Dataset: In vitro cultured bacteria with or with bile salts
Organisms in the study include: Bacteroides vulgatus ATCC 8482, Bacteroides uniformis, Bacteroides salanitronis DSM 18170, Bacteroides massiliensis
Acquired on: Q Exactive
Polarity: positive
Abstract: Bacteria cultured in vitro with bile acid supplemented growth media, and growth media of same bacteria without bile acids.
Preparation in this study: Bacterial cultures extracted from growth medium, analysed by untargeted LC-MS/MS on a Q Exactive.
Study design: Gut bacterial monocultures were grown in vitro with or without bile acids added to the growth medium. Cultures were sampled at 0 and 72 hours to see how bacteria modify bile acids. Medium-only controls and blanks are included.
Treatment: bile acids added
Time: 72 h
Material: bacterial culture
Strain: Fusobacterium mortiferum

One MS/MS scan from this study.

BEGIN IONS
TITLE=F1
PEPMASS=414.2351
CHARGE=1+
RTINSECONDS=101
70.065 999 C4H8N+
155.082 417 C7H11N2O2+
86.097 400 C5H12N+
129.102 301 C6H13N2O+
84.081 245 C5H10N+
226.118 167 C10H16N3O3+
189.124 150 C8H17N2O3+
414.235 146 C18H32N5O6+ precursor
143.118 146 C7H15N2O+
229.155 142 C11H21N2O3+
END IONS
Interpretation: Likely formula C18H31N5O6 ([M+H]+, ion C18H32N5O6+).
